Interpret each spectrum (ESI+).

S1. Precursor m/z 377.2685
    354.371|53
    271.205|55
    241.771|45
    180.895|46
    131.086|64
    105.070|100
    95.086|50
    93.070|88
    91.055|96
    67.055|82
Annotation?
Ion formula C23H37O4+; adduct and structure open. Collision energy 27.5.
Chance of each structure for C23H38O5 [M+H-H2O]+: Gemeprost, CCCCC(C)(C)C(O)C=CC1C(O)CC(=O)C1CCCCC=CC(=O)OC (0.20); not listed (0.80)
Assigned peaks: 131.086 = C10H11+; 105.070 = C8H9+; 95.086 = C7H11+; 93.070 = C7H9+; 91.055 = C7H7+; 67.055 = C5H7+

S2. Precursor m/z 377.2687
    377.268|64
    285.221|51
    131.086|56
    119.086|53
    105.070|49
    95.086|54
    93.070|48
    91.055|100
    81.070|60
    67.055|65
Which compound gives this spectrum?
Ion formula C23H37O4+; adduct and structure open. Collision energy 27.5.
Assigned peaks: 377.268 = precursor; 285.221 = C20H29O+ loss of C3H8O3; 131.086 = C10H11+; 119.086 = C9H11+; 105.070 = C8H9+; 95.086 = C7H11+; 93.070 = C7H9+; 91.055 = C7H7+; 81.070 = C6H9+; 67.055 = C5H7+

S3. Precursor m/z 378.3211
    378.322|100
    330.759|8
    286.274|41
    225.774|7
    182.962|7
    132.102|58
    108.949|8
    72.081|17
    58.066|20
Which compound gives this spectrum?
Ion formula C20H44NO5+; adduct and structure open. Collision energy 27.5.
Chance of each structure for C20H44NO5 [M]+: CCCCCCCCCCCC[N+](CCO)(CC(O)CO)CC(O)CO (in silico) (0.20); not listed (0.80)
Assigned peaks: 378.322 = precursor; 286.274 = C17H36NO2+ loss of C3H8O3; 132.102 = C6H14NO2+; 72.081 = C4H10N+; 58.066 = C3H8N+

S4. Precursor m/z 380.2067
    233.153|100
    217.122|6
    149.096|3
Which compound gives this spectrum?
Ion formula C20H30NO6+; adduct and structure open. Collision energy 27.5.
Assigned peaks: 233.153 = C15H21O2+ loss of C5H9NO4; 217.122 = C14H17O2+ loss of C6H13NO4

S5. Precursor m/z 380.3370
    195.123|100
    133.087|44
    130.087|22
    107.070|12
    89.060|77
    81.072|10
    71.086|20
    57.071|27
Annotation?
Ion formula C20H46NO5+; adduct and structure open. Likely class: Organooxygen compounds. Collision energy 27.5.
Assigned peaks: 195.123 = C8H19O5+ loss of C12H27N; 107.070 = C4H11O3+; 71.086 = C5H11+; 57.071 = C4H9+

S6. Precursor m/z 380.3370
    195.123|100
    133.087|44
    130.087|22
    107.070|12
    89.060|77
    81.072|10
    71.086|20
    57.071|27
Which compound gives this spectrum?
Ion formula C20H46NO5+; adduct and structure open. Likely class: Organooxygen compounds. Collision energy 27.5.
Assigned peaks: 195.123 = C8H19O5+ loss of C12H27N; 107.070 = C4H11O3+; 71.086 = C5H11+; 57.071 = C4H9+

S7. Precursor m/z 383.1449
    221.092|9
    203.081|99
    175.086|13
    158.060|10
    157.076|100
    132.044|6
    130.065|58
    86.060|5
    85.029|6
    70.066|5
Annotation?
Ion C17H23N2O8+, likely [M+H]+ of C17H22N2O8; structure open. Collision energy 27.5.
Chance of each structure for C17H22N2O8 [M+H]+: O=C(O)C1CC2(OC3OC(CO)C(O)C(O)C3O)c3ccccc3NC2N1 (in silico) (0.10); not listed (0.90)
Assigned peaks: 221.092 = C11H13N2O3+ loss of C6H10O5; 203.081 = C11H11N2O2+ loss of C6H12O6; 175.086 = C10H11N2O+; 158.060 = C10H8NO+; 157.076 = C10H9N2+; 132.044 = C8H6NO+; 130.065 = C9H8N+; 86.060 = C4H8NO+; 85.029 = C4H5O2+; 70.066 = C4H8N+

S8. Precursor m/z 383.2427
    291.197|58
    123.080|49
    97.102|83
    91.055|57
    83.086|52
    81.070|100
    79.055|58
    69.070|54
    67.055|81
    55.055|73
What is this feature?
Ion formula C21H35O6+; adduct and structure open. Collision energy 27.5.
Assigned peaks: 291.197 = C18H27O3+ loss of C3H8O3; 123.080 = C8H11O+; 97.102 = C7H13+; 91.055 = C7H7+; 83.086 = C6H11+; 81.070 = C6H9+; 79.055 = C6H7+; 69.070 = C5H9+; 67.055 = C5H7+; 55.055 = C4H7+

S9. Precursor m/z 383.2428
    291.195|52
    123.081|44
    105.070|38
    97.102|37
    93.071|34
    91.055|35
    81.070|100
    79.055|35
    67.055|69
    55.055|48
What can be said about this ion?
Ion formula C21H35O6+; adduct and structure open. Collision energy 27.5.
Assigned peaks: 123.081 = C8H11O+; 105.070 = C8H9+; 97.102 = C7H13+; 93.071 = C7H9+; 91.055 = C7H7+; 81.070 = C6H9+; 79.055 = C6H7+; 67.055 = C5H7+; 55.055 = C4H7+

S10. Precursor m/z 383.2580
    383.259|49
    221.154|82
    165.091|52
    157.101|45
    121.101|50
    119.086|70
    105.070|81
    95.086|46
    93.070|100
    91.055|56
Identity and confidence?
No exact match. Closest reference: 5-[2-(furan-3-yl)ethyl]-8-hydroxy-5,6,8a-trimethyl-3,4,4a,6,7,8-hexahydronaphthalene-1-carboxylic acid, CC1CC(O)C2(C)C(C(=O)O)=CCCC2C1(C)CCc1ccoc1 ([M+H-H2O]+ 315.1955), shifted by +68.0626 (+C5H8). That gives C25H35O3+. Treat the relationship as a lead only. Collision energy 27.5.
Assigned peaks: 383.259 = precursor; 157.101 = C12H13+; 121.101 = C9H13+; 119.086 = C9H11+; 105.070 = C8H9+; 95.086 = C7H11+; 93.070 = C7H9+; 91.055 = C7H7+

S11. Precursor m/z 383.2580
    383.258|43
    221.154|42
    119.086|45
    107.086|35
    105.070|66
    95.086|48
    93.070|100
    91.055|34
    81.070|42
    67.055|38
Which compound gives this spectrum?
Ion C25H35O3+, likely [M+H]+ of C25H34O3; structure open. Collision energy 27.5.
Chance of each structure for C25H34O3 [M+H]+: 5,6-epoxy-3-hydroxy-5,6-dihydro-12'-apo-beta-caroten-12'-al, CC(C=O)=CC=CC=C(C)C=CC=C(C)C=CC12OC1(C)CC(O)CC2(C)C (0.25); CC(C=O)=CC=CC=C(C)C=CC=C(C)C=C=C1C(C)(C)CC(O)CC1(C)O (0.04); CC(C=CC=C(C)C=CC1=C(C)C(=O)C(O)CC1(C)C)=CC=CC=C(C)CO (in silico) (0.03); not listed (0.68)
Assigned peaks: 383.258 = precursor; 221.154 = C14H21O2+ loss of C11H14O; 119.086 = C9H11+; 107.086 = C8H11+; 105.070 = C8H9+; 95.086 = C7H11+; 93.070 = C7H9+; 91.055 = C7H7+; 81.070 = C6H9+; 67.055 = C5H7+

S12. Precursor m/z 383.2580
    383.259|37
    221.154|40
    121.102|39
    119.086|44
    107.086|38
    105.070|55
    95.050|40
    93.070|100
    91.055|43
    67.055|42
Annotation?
Ion C25H35O3+, likely [M+H]+ of C25H34O3; structure open. Collision energy 27.5.
Chance of each structure for C25H34O3 [M+H]+: 5,6-epoxy-3-hydroxy-5,6-dihydro-12'-apo-beta-caroten-12'-al, CC(C=O)=CC=CC=C(C)C=CC=C(C)C=CC12OC1(C)CC(O)CC2(C)C (0.25); CC(C=O)=CC=CC=C(C)C=CC=C(C)C=C=C1C(C)(C)CC(O)CC1(C)O (0.04); CC(C=CC=C(C)C=CC1=C(C)C(=O)C(O)CC1(C)C)=CC=CC=C(C)CO (in silico) (0.03); not listed (0.68)
Assigned peaks: 383.259 = precursor; 221.154 = C14H21O2+ loss of C11H14O; 121.102 = C9H13+; 119.086 = C9H11+; 107.086 = C8H11+; 105.070 = C8H9+; 95.050 = C6H7O+; 93.070 = C7H9+; 91.055 = C7H7+; 67.055 = C5H7+

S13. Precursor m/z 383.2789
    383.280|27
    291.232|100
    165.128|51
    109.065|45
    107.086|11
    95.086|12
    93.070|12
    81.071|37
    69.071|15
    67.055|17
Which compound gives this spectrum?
Ion C22H39O5+, likely [M+H]+ of C22H38O5; structure open. Likely class: Fatty Acyls. Collision energy 27.5.
Assigned peaks: 383.280 = precursor; 291.232 = C19H31O2+ loss of C3H8O3; 165.128 = C11H17O+; 109.065 = C7H9O+; 107.086 = C8H11+; 95.086 = C7H11+; 93.070 = C7H9+; 81.071 = C6H9+; 69.071 = C5H9+; 67.055 = C5H7+

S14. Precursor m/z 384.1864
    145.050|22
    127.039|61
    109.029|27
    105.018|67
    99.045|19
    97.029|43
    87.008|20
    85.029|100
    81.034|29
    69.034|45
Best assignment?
Ion C15H30NO10+, likely [M+NH4]+ of C15H26O10; structure open. Likely class: Organooxygen compounds. Collision energy 27.5.
Chance of each structure for C15H26O10 [M+NH4]+: CCCCOCCOC1OC(COC(=O)CC(=O)O)C(O)C(O)C1O (in silico) (0.19); not listed (0.81)
Assigned peaks: 145.050 = C6H9O4+; 127.039 = C6H7O3+; 109.029 = C6H5O2+; 105.018 = C3H5O4+; 99.045 = C5H7O2+; 97.029 = C5H5O2+; 87.008 = C3H3O3+; 85.029 = C4H5O2+; 81.034 = C5H5O+; 69.034 = C4H5O+

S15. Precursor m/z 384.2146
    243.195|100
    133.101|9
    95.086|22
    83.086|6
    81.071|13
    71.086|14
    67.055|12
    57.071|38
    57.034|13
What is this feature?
LPE 11:0, C16H34NO7P, [M+H]+; lysophosphatidylethanolamine by its class-specific fragments. Collision energy 27.5.
Assigned peaks: 243.195 = C14H27O3+ loss of C2H8NO4P; 133.101 = C10H13+; 95.086 = C7H11+; 83.086 = C6H11+; 81.071 = C6H9+; 71.086 = C5H11+; 67.055 = C5H7+; 57.071 = C4H9+; 57.034 = C3H5O+

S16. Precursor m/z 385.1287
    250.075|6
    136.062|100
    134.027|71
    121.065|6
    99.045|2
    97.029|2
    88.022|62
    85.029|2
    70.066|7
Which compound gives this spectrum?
C14H20N6O5S, seen as [M+H]+; assigned to S-adenosylhomocysteine, Nc1ncnc2c1ncn2C1OC(CSCCC(N)C(=O)O)C(O)C1O. Likely class: 5'-deoxyribonucleosides. Collision energy 27.5.
Chance of each structure for C14H20N6O5S [M+H]+: S-adenosylhomocysteine, Nc1ncnc2c1ncn2C1OC(CSCCC(N)C(=O)O)C(O)C1O (0.90); not listed (0.10)
Assigned peaks: 250.075 = C9H16NO5S+ from *C1OC(CSCCC(N)C(=O)O)C(O)C1O; 136.062 = C5H6N5+ protonated adenine; 134.027 = C4H8NO2S+ from *SCCC(N)C(=O)O; 121.065 = C8H9O+; 88.022 = C3H6NS+; 70.066 = C4H8N+

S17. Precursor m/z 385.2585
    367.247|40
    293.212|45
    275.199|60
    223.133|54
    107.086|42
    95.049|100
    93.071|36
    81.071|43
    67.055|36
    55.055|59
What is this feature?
Ion formula C21H37O6+; adduct and structure open. Collision energy 27.5.
Assigned peaks: 293.212 = C18H29O3+ loss of C3H8O3; 223.133 = C13H19O3+ loss of C8H18O3; 107.086 = C8H11+; 95.049 = C6H7O+; 93.071 = C7H9+; 81.071 = C6H9+; 67.055 = C5H7+; 55.055 = C4H7+

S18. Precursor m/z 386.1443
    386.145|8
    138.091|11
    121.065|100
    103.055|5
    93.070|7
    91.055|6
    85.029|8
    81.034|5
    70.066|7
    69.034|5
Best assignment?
Ion formula C17H24NO9+; adduct and structure open. Collision energy 27.5.
Assigned peaks: 386.145 = precursor; 121.065 = C8H9O+; 103.055 = C8H7+; 93.070 = C7H9+; 91.055 = C7H7+; 85.029 = C4H5O2+; 81.034 = C5H5O+; 69.034 = C4H5O+

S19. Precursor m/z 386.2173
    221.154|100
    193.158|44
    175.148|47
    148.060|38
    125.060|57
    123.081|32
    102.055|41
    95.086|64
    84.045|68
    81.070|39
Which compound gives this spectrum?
Ion formula C19H32NO7+; adduct and structure open. Collision energy 27.5.
Assigned peaks: 221.154 = C14H21O2+ loss of C5H11NO5; 193.158 = C13H21O+ loss of C6H11NO6; 175.148 = C13H19+; 148.060 = C5H10NO4+; 125.060 = C7H9O2+; 123.081 = C8H11O+; 102.055 = C4H8NO2+; 95.086 = C7H11+; 84.045 = C4H6NO+; 81.070 = C6H9+

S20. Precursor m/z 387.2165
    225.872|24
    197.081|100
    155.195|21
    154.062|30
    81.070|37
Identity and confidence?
Ion formula C23H31O5+; adduct and structure open. Collision energy 27.5.
Assigned peaks: 197.081 = C10H13O4+ loss of C13H18O; 154.062 = C8H10O3+•; 81.070 = C6H9+

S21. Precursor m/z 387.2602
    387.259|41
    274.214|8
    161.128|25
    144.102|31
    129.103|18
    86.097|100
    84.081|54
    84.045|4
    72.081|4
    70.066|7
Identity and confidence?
Ion C18H35N4O5+, likely [M+H]+ of C18H34N4O5; structure open. Collision energy 27.5.
Chance of each structure for C18H34N4O5 [M+H]+: COC(=O)C(CCCCN)NC(=O)C(CC(C)C)NC(=O)C(C)NC(C)=O (in silico) (0.10); not listed (0.90)
Assigned peaks: 387.259 = precursor; 274.214 = C13H28N3O3+ loss of C5H7NO2; 161.128 = C7H17N2O2+; 144.102 = C7H14NO2+; 129.103 = C6H13N2O+; 86.097 = C5H12N+; 84.081 = C5H10N+; 84.045 = C4H6NO+; 72.081 = C4H10N+; 70.066 = C4H8N+

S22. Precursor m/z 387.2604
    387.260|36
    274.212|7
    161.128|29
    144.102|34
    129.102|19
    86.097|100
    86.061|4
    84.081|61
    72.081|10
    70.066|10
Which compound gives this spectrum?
Ion C18H35N4O5+, likely [M+H]+ of C18H34N4O5; structure open. Collision energy 27.5.
Chance of each structure for C18H34N4O5 [M+H]+: COC(=O)C(CCCCN)NC(=O)C(CC(C)C)NC(=O)C(C)NC(C)=O (in silico) (0.10); not listed (0.90)
Assigned peaks: 387.260 = precursor; 274.212 = C13H28N3O3+ loss of C5H7NO2; 161.128 = C7H17N2O2+; 144.102 = C7H14NO2+; 129.102 = C6H13N2O+; 86.097 = C5H12N+; 84.081 = C5H10N+; 72.081 = C4H10N+; 70.066 = C4H8N+

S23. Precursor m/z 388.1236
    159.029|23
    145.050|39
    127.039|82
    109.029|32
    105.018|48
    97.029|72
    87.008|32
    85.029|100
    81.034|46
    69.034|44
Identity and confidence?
Ion formula C16H22NO10+; adduct and structure open. Collision energy 27.5.
Assigned peaks: 159.029 = C6H7O5+; 145.050 = C6H9O4+; 127.039 = C6H7O3+; 109.029 = C6H5O2+; 105.018 = C3H5O4+; 97.029 = C5H5O2+; 87.008 = C3H3O3+; 85.029 = C4H5O2+; 81.034 = C5H5O+; 69.034 = C4H5O+

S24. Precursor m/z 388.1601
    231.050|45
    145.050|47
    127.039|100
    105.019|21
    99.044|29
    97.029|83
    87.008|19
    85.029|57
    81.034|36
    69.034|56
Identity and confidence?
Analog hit: a known compound | Cc1cc(OC2OC(COC(=O)CC(=O)O)C(O)C(O)C2O)c(C(C)C)cc1O | [M+NH4]+ | delta -44.0262 | -C2H4O. So [M+NH4]+ of C17H22O9. The scaffold is a hypothesis. Collision energy 27.5.
Assigned peaks: 231.050 = C9H11O7+ loss of C8H15NO2; 145.050 = C6H9O4+; 127.039 = C6H7O3+; 105.019 = C3H5O4+; 99.044 = C5H7O2+; 97.029 = C5H5O2+; 87.008 = C3H3O3+; 85.029 = C4H5O2+; 81.034 = C5H5O+; 69.034 = C4H5O+

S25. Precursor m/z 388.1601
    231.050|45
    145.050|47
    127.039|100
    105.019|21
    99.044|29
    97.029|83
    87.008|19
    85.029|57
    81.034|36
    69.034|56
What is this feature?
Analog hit: a known compound | Cc1cc(OC2OC(COC(=O)CC(=O)O)C(O)C(O)C2O)c(C(C)C)cc1O | [M+NH4]+ | delta -44.0262 | -C2H4O. Formula C17H22O9, [M+NH4]+. The scaffold is a hypothesis. Collision energy 27.5.
Assigned peaks: 231.050 = C9H11O7+ loss of C8H15NO2; 145.050 = C6H9O4+; 127.039 = C6H7O3+; 105.019 = C3H5O4+; 99.044 = C5H7O2+; 97.029 = C5H5O2+; 87.008 = C3H3O3+; 85.029 = C4H5O2+; 81.034 = C5H5O+; 69.034 = C4H5O+

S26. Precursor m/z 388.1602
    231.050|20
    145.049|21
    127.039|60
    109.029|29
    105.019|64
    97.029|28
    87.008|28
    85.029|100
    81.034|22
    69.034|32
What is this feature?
Ion C17H26NO9+, likely [M+NH4]+ of C17H22O9; structure open. Likely class: Organooxygen compounds. Collision energy 27.5.
Chance of each structure for C17H22O9 [M+NH4]+: O=C(O)CC(=O)OCC1OC(OCCc2ccccc2)C(O)C(O)C1O (in silico) (0.15); not listed (0.85)
Assigned peaks: 231.050 = C9H11O7+ loss of C8H15NO2; 145.049 = C6H9O4+; 127.039 = C6H7O3+; 109.029 = C6H5O2+; 105.019 = C3H5O4+; 97.029 = C5H5O2+; 87.008 = C3H3O3+; 85.029 = C4H5O2+; 81.034 = C5H5O+; 69.034 = C4H5O+

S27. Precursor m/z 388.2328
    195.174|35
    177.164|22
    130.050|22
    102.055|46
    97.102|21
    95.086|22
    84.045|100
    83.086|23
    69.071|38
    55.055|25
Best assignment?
Ion C19H34NO7+, likely [M+H]+ of C19H33NO7; structure open. Likely class: Carboxylic acids and derivatives. Collision energy 27.5.
Chance of each structure for C19H33NO7 [M+H]+: 2-(13-carboxytridecanoylamino)pentanedioic acid, O=C(O)CCCCCCCCCCCCC(=O)NC(CCC(=O)O)C(=O)O (in silico) (0.19); not listed (0.81)
Assigned peaks: 195.174 = C13H23O+ loss of C6H11NO6; 177.164 = C13H21+; 130.050 = C5H8NO3+; 102.055 = C4H8NO2+; 97.102 = C7H13+; 95.086 = C7H11+; 84.045 = C4H6NO+; 83.086 = C6H11+; 69.071 = C5H9+; 55.055 = C4H7+

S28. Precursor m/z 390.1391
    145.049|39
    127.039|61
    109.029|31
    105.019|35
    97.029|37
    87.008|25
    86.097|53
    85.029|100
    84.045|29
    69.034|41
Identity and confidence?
Ion formula C16H24NO10+; adduct and structure open. Likely class: Organooxygen compounds. Collision energy 27.5.
Assigned peaks: 145.049 = C6H9O4+; 127.039 = C6H7O3+; 109.029 = C6H5O2+; 105.019 = C3H5O4+; 97.029 = C5H5O2+; 87.008 = C3H3O3+; 85.029 = C4H5O2+; 69.034 = C4H5O+

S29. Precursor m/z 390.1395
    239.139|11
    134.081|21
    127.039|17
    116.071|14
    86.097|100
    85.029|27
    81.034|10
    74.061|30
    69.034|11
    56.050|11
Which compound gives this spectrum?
Ion formula C16H24NO10+; adduct and structure open. Collision energy 27.5.
Assigned peaks: 127.039 = C6H7O3+; 85.029 = C4H5O2+; 81.034 = C5H5O+; 69.034 = C4H5O+

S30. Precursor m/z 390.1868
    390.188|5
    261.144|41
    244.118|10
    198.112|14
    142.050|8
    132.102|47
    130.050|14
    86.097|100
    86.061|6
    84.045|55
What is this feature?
Ion C16H28N3O8+, likely [M+H]+ of C16H27N3O8; structure open. Likely class: Carboxylic acids and derivatives. Collision energy 27.5.
Chance of each structure for C16H27N3O8 [M+H]+: CC(C)CC(NC(=O)CCC(NC(=O)CCC(N)C(=O)O)C(=O)O)C(=O)O (in silico) (0.19); not listed (0.81)
Assigned peaks: 390.188 = precursor; 261.144 = C11H21N2O5+ loss of C5H7NO3; 244.118 = C11H18NO5+ loss of C5H10N2O3; 198.112 = C10H16NO3+ loss of C6H12N2O5; 142.050 = C6H8NO3+; 132.102 = C6H14NO2+; 130.050 = C5H8NO3+; 86.097 = C5H12N+; 86.061 = C4H8NO+; 84.045 = C4H6NO+

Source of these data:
Source given for the study: Physcomitrium patens
Acquired on: Q Exactive
Study: Reference metabolome of Physcomitrium patens, several tissues, redundant spectra removed
